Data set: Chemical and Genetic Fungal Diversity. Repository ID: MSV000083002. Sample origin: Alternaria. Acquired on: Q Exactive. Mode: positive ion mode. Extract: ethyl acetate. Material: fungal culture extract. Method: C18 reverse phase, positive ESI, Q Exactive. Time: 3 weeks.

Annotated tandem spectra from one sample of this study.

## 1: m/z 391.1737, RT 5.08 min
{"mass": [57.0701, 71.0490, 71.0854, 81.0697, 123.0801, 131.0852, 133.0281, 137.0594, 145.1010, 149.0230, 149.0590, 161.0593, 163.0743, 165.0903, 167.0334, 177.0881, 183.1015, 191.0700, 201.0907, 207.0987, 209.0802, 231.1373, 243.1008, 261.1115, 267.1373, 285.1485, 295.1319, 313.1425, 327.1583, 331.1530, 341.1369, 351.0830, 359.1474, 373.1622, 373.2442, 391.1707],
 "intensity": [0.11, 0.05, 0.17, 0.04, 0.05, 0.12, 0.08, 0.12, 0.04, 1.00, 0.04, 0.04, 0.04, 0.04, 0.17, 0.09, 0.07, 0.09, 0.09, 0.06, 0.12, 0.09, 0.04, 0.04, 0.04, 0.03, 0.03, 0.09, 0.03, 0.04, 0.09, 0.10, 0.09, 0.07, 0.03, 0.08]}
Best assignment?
Ion C21H27O7+, likely [M+H]+ of C21H26O7; structure open.
Annotated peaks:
391.1707 = C21H27O7+ precursor
373.1622 = C21H25O6+ loss of H2O
359.1474 = C20H23O6+ loss of CH4O
341.1369 = C20H21O5+ loss of CH6O2
313.1425 = C19H21O4+ loss of C2H6O3
231.1373 = C15H19O2+
209.0802 = C11H13O4+
201.0907 = C13H13O2+
191.0700 = C11H11O3+
183.1015 = C10H15O3+
167.0334 = C8H7O4+
161.0593 = C10H9O2+
149.0230 = C8H5O3+
145.1010 = C11H13+
137.0594 = C8H9O2+
133.0281 = C8H5O2+
131.0852 = C10H11+
123.0801 = C8H11O+
71.0854 = C5H11+
71.0490 = C4H7O+
57.0701 = C4H9+
Chance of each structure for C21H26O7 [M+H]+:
0.12 Salvinorin B, COC(=O)C1CC(O)C(=O)C2C1(C)CCC1C(=O)OC(c3ccoc3)CC12C
0.88 none of these

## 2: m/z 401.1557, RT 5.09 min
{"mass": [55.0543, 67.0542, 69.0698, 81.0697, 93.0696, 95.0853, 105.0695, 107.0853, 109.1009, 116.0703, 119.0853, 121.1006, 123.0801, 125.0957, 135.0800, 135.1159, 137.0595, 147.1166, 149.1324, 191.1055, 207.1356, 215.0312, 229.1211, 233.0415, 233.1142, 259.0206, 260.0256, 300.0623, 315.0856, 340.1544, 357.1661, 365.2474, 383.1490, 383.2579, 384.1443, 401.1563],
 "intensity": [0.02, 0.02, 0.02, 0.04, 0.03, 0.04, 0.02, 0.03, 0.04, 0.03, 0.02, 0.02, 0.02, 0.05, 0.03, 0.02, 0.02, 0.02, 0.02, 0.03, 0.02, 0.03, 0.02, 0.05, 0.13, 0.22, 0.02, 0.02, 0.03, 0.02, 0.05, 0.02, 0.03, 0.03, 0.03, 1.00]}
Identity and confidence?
Ion C20H26NaO7+, likely [M+Na]+ of C20H26O7; structure open.
Annotated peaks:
401.1563 = C20H26NaO7+ precursor
357.1661 = C19H26NaO5+ loss of CO2
259.0206 = C11H8NaO6+
233.1142 = C12H18NaO3+
233.0415 = C10H10NaO5+
229.1211 = C15H17O2+
215.0312 = C10H8NaO4+
207.1356 = C11H20NaO2+
191.1055 = C12H15O2+
149.1324 = C11H17+
147.1166 = C11H15+
137.0595 = C8H9O2+
135.1159 = C10H15+
135.0800 = C9H11O+
125.0957 = C8H13O+
123.0801 = C8H11O+
121.1006 = C9H13+
119.0853 = C9H11+
109.1009 = C8H13+
107.0853 = C8H11+
105.0695 = C8H9+
95.0853 = C7H11+
93.0696 = C7H9+
81.0697 = C6H9+
69.0698 = C5H9+
67.0542 = C5H7+
55.0543 = C4H7+

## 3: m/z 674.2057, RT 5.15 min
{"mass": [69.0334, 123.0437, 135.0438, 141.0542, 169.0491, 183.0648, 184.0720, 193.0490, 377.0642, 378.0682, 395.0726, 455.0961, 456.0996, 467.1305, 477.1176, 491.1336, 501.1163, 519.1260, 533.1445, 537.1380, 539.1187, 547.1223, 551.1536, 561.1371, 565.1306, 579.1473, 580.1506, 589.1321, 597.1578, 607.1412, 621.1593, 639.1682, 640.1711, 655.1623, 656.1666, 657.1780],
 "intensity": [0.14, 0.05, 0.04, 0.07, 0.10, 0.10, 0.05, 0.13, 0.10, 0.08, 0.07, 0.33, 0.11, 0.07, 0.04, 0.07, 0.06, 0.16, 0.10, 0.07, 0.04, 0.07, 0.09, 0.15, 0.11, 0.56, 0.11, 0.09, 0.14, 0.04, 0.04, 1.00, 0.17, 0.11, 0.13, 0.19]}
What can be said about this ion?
Ion C32H36NO15+, likely [M+NH4]+ of C32H32O15; structure open.
Annotated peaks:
657.1780 = C32H33O15+ loss of NH3
639.1682 = C32H31O14+ loss of H2O + NH3
607.1412 = C31H27O13+ loss of CH9NO2
597.1578 = C30H29O13+ loss of C2H7NO2
589.1321 = C31H25O12+ loss of CH11NO3
579.1473 = C30H27O12+ loss of C2H9NO3
565.1306 = C29H25O12+
561.1371 = C30H25O11+
551.1536 = C29H27O11+
547.1223 = C29H23O11+
539.1187 = C27H23O12+
537.1380 = C28H25O11+
533.1445 = C29H25O10+
491.1336 = C27H23O9+
455.0961 = C23H19O10+
377.0642 = C21H13O7+
193.0490 = C10H9O4+
183.0648 = C9H11O4+
169.0491 = C8H9O4+
141.0542 = C7H9O3+
123.0437 = C7H7O2+
69.0334 = C4H5O+

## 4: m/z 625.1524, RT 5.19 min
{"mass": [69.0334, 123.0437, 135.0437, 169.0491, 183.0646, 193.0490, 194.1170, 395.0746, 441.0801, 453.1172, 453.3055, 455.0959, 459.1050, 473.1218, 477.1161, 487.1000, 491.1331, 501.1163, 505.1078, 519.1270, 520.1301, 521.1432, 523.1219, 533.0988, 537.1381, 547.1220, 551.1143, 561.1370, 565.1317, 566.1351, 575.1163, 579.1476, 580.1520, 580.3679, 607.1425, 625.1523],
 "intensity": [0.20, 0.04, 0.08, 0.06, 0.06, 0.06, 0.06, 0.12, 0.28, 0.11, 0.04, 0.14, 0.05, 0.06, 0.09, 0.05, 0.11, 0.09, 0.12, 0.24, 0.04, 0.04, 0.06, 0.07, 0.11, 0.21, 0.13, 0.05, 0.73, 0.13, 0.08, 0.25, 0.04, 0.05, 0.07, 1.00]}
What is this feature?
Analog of Blennolide H (COC(=O)C1(C2OC(=O)CC2C)CC(=O)c2c(ccc(-c3ccc4c(c3O)C(=O)CC(C(=O)OC)(C3OC(=O)CC3C)O4)c2O)O1); mass difference -14.0157, -CH2. Ion C31H29O14+, neutral C31H28O14. The scaffold is a hypothesis.
Annotated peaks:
625.1523 = C31H29O14+ precursor
607.1425 = C31H27O13+ loss of H2O
579.1476 = C30H27O12+ loss of CH2O2
575.1163 = C30H23O12+ loss of CH6O2
565.1317 = C29H25O12+ loss of C2H4O2
561.1370 = C30H25O11+ loss of CH2O2 + H2O
547.1220 = C29H23O11+ loss of C2H6O3
537.1381 = C28H25O11+ loss of C3H4O3
523.1219 = C27H23O11+
519.1270 = C28H23O10+
501.1163 = C28H21O9+
491.1331 = C27H23O9+
487.1000 = C27H19O9+
477.1161 = C26H21O9+
473.1218 = C27H21O8+
459.1050 = C26H19O8+
455.0959 = C23H19O10+
453.1172 = C24H21O9+
441.0801 = C22H17O10+
395.0746 = C21H15O8+
193.0490 = C10H9O4+
183.0646 = C9H11O4+
169.0491 = C8H9O4+
123.0437 = C7H7O2+

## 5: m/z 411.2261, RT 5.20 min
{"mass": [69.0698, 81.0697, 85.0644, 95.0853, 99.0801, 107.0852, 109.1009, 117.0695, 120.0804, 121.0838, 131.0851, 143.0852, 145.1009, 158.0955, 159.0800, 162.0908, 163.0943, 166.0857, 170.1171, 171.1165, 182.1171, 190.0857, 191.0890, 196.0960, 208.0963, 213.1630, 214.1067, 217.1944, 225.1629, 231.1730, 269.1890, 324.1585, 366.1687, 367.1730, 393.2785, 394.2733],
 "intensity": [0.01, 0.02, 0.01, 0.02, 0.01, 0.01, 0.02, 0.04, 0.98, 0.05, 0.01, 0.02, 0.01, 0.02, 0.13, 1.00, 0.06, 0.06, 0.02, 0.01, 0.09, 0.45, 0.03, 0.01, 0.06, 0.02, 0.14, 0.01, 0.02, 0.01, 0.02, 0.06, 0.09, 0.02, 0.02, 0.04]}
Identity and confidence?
Ion formula C24H31N2O4+; adduct and structure open.
Annotated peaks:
366.1687 = C22H24NO4+ loss of C2H7N
324.1585 = C20H22NO3+ loss of C4H9NO
214.1067 = C10H16NO4+
208.0963 = C11H14NO3+
190.0857 = C11H12NO2+
182.1171 = C10H16NO2+
166.0857 = C9H12NO2+
162.0908 = C10H12NO+
159.0800 = C11H11O+
120.0804 = C8H10N+

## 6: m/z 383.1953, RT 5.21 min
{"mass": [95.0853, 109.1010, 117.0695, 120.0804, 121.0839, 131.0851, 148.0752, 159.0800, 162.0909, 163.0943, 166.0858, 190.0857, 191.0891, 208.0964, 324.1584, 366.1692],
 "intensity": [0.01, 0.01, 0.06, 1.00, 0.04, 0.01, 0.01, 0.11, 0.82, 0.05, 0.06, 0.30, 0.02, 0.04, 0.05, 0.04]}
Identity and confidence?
Ion C22H27N2O4+, likely [M+NH4]+ of C22H23NO4; structure open. Class: Carboxylic acids and derivatives.
Annotated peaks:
366.1692 = C22H24NO4+ loss of NH3
324.1584 = C20H22NO3+ loss of C2H5NO
190.0857 = C11H12NO2+
166.0858 = C9H12NO2+
162.0909 = C10H12NO+
159.0800 = C11H11O+
120.0804 = C8H10N+
117.0695 = C9H9+

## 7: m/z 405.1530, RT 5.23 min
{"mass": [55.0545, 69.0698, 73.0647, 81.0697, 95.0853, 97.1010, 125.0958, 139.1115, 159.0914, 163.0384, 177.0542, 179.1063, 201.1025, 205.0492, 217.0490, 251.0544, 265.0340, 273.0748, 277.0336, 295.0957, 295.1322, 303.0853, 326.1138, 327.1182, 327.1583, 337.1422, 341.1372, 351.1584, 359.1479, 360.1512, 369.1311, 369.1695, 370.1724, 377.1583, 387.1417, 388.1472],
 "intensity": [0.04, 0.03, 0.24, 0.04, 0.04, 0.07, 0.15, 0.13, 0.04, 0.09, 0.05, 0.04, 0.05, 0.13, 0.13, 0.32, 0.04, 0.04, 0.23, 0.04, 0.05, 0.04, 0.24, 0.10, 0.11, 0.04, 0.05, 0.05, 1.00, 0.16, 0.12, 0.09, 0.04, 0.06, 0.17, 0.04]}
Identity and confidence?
Ion C21H25O8+, likely [M+H]+ of C21H24O8; structure open.
Annotated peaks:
387.1417 = C21H23O7+ loss of H2O
377.1583 = C20H25O7+ loss of CO
369.1311 = C21H21O6+ loss of 2 H2O
359.1479 = C20H23O6+ loss of CH2O2
341.1372 = C20H21O5+ loss of CH2O2 + H2O
327.1583 = C20H23O4+ loss of CH2O4
326.1138 = C19H18O5+•
295.1322 = C19H19O3+
295.0957 = C18H15O4+
277.0336 = C13H9O7+
251.0544 = C12H11O6+
217.0490 = C12H9O4+
205.0492 = C11H9O4+
177.0542 = C10H9O3+
163.0384 = C9H7O3+
139.1115 = C9H15O+
125.0958 = C8H13O+
97.1010 = C7H13+
73.0647 = C4H9O+

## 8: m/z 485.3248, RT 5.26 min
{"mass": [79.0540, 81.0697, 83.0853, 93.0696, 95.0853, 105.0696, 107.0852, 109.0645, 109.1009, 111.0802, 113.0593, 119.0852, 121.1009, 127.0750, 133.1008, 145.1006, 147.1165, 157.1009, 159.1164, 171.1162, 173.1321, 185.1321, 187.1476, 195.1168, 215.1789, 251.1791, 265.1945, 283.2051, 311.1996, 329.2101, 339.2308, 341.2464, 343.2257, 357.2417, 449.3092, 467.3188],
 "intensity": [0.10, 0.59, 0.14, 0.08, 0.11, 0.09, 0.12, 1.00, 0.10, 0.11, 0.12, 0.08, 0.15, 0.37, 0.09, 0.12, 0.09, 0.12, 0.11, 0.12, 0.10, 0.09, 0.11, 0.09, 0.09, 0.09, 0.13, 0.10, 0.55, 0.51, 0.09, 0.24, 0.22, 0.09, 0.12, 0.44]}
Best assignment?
Ion formula C30H45O5+; adduct and structure open.
Annotated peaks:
357.2417 = C23H33O3+
343.2257 = C22H31O3+
341.2464 = C23H33O2+
339.2308 = C23H31O2+
329.2101 = C21H29O3+
311.1996 = C21H27O2+
283.2051 = C20H27O+
265.1945 = C20H25+
251.1791 = C19H23+
215.1789 = C16H23+
195.1168 = C15H15+
187.1476 = C14H19+
185.1321 = C14H17+
173.1321 = C13H17+
171.1162 = C13H15+
159.1164 = C12H15+
157.1009 = C12H13+
147.1165 = C11H15+
145.1006 = C11H13+
133.1008 = C10H13+
127.0750 = C7H11O2+
121.1009 = C9H13+
119.0852 = C9H11+
113.0593 = C6H9O2+
111.0802 = C7H11O+
109.1009 = C8H13+
109.0645 = C7H9O+
107.0852 = C8H11+
105.0696 = C8H9+
95.0853 = C7H11+
93.0696 = C7H9+
83.0853 = C6H11+
81.0697 = C6H9+
79.0540 = C6H7+

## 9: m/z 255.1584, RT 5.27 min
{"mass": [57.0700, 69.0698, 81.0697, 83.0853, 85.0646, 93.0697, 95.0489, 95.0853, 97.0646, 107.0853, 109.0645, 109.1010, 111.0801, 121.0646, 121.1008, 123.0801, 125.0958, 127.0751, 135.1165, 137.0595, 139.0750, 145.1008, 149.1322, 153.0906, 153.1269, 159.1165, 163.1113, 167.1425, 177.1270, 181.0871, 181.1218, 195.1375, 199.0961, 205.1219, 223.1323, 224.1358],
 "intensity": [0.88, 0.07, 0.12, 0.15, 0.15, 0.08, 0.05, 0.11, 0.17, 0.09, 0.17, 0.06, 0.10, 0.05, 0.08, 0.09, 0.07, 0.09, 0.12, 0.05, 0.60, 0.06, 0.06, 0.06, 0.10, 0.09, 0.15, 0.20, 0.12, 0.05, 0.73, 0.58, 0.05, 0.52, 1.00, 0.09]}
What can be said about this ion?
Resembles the [M+H]+ spectrum of Methyl jasmonate (CCC=CCC1C(=O)CCC1CC(=O)OC, m/z 225.1485); the precursor differs by +CH2O. Formula C14H22O4, [M+H]+. Treat the relationship as a lead only.
Annotated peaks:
223.1323 = C13H19O3+ loss of CH4O
205.1219 = C13H17O2+ loss of CH6O2
199.0961 = C10H15O4+ loss of C4H8
195.1375 = C12H19O2+ loss of C2H4O2
181.1218 = C11H17O2+ loss of C3H6O2
177.1270 = C12H17O+ loss of C2H6O3
163.1113 = C11H15O+ loss of C3H8O3
153.1269 = C10H17O+
153.0906 = C9H13O2+
149.1322 = C11H17+
139.0750 = C8H11O2+
137.0595 = C8H9O2+
127.0751 = C7H11O2+
125.0958 = C8H13O+
123.0801 = C8H11O+
121.1008 = C9H13+
121.0646 = C8H9O+
111.0801 = C7H11O+
109.1010 = C8H13+
109.0645 = C7H9O+
107.0853 = C8H11+
97.0646 = C6H9O+
95.0853 = C7H11+
95.0489 = C6H7O+
93.0697 = C7H9+
85.0646 = C5H9O+
83.0853 = C6H11+
81.0697 = C6H9+
69.0698 = C5H9+
57.0700 = C4H9+

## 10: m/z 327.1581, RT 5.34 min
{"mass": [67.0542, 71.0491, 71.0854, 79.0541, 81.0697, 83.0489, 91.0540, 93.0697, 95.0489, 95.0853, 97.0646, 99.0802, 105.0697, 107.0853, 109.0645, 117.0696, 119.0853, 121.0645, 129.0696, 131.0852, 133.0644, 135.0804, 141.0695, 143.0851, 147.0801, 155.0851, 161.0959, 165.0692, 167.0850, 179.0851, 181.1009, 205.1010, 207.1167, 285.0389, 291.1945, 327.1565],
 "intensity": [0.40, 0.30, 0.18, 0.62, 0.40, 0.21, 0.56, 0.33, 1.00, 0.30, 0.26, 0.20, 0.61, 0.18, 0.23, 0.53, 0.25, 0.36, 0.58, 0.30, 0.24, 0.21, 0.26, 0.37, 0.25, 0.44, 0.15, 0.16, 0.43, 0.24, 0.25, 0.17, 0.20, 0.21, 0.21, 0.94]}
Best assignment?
Ion formula C20H23O4+; adduct and structure open.
Annotated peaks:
327.1565 = C20H23O4+ precursor
207.1167 = C16H15+
205.1010 = C16H13+
181.1009 = C14H13+
179.0851 = C14H11+
167.0850 = C13H11+
165.0692 = C13H9+
161.0959 = C11H13O+
155.0851 = C12H11+
147.0801 = C10H11O+
143.0851 = C11H11+
141.0695 = C11H9+
135.0804 = C9H11O+
133.0644 = C9H9O+
131.0852 = C10H11+
129.0696 = C10H9+
121.0645 = C8H9O+
119.0853 = C9H11+
117.0696 = C9H9+
109.0645 = C7H9O+
107.0853 = C8H11+
105.0697 = C8H9+
99.0802 = C6H11O+
97.0646 = C6H9O+
95.0853 = C7H11+
95.0489 = C6H7O+
93.0697 = C7H9+
91.0540 = C7H7+
83.0489 = C5H7O+
81.0697 = C6H9+
79.0541 = C6H7+
71.0854 = C5H11+
71.0491 = C4H7O+
67.0542 = C5H7+

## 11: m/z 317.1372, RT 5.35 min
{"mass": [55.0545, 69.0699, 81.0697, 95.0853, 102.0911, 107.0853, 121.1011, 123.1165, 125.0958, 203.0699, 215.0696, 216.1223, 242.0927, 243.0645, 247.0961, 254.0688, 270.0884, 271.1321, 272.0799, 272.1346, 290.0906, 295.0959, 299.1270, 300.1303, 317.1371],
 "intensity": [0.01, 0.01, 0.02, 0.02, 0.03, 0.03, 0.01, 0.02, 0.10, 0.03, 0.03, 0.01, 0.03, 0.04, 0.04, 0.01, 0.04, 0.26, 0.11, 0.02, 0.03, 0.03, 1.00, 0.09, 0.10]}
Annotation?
Ion C18H21O5+, likely [M+H]+ of C18H20O5; structure open.
Annotated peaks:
317.1371 = C18H21O5+ precursor
299.1270 = C18H19O4+ loss of H2O
271.1321 = C17H19O3+ loss of CH2O2
125.0958 = C8H13O+

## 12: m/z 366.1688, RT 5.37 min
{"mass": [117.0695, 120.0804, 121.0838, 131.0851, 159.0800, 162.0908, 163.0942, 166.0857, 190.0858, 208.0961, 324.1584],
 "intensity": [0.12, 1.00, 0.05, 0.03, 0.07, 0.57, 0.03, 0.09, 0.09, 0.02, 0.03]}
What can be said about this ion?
Tentative composition C22H24NO4+.
Annotated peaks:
190.0858 = C11H12NO2+
166.0857 = C9H12NO2+
162.0908 = C10H12NO+
159.0800 = C11H11O+
120.0804 = C8H10N+
117.0695 = C9H9+
